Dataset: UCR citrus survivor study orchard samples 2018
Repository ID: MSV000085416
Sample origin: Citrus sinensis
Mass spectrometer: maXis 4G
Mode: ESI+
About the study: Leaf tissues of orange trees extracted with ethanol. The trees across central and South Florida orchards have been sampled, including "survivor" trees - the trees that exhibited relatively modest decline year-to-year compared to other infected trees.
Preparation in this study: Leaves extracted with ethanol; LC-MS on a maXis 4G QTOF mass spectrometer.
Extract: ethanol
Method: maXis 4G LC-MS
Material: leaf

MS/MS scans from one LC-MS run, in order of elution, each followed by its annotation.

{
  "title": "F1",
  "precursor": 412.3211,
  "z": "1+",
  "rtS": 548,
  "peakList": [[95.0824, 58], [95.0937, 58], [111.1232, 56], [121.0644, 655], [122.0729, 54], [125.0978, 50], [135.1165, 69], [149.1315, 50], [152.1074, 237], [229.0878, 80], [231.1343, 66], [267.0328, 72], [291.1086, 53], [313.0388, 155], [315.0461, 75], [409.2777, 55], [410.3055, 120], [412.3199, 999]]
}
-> Composition C27H42NO2+; not identified further. Estimated probability 1.00.
Peaks: 121.0644: C8H9O+; 135.1165: C10H15+; 149.1315: C11H17+; 152.1074: C9H14NO+; 412.3199: C27H42NO2+ (precursor)

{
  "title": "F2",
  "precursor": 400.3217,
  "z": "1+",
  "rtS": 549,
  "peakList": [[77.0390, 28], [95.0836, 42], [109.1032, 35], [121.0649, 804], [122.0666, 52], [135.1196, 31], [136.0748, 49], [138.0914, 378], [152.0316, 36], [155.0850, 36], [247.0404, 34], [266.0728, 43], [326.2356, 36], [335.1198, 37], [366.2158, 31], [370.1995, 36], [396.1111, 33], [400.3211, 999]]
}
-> C26H42NO2+; most likely C26H41NO2 as [M+H]+. No structure assigned. Likely class: Phenols. Estimated probability 0.91.
Peaks: 121.0649: C8H9O+; 136.0748: C8H10NO+; 138.0914: C8H12NO+; 155.0850: C12H11+; 400.3211: C26H42NO2+ (precursor)

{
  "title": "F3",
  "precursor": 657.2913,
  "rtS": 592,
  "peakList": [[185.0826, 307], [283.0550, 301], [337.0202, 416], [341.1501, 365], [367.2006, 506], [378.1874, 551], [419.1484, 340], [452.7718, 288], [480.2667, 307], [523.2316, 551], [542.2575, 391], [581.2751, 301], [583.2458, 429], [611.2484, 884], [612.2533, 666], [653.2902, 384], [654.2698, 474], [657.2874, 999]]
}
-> No annotation.

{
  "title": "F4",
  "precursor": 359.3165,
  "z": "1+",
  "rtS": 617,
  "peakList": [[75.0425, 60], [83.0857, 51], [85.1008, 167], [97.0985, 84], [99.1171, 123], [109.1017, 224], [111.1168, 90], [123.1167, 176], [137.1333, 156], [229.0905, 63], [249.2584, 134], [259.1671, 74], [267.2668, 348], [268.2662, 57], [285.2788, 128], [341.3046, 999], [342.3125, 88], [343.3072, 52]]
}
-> Composition C21H43O4+; not identified further. Likely class: Glycerolipids. Estimated probability 1.00.
Peaks: 83.0857: C6H11+; 85.1008: C6H13+; 99.1171: C7H15+; 109.1017: C8H13+; 111.1168: C8H15+; 123.1167: C9H15+; 249.2584: C18H33+; 285.2788: C18H37O2+ (loss of C3H6O2); 341.3046: C21H41O3+ (loss of H2O)
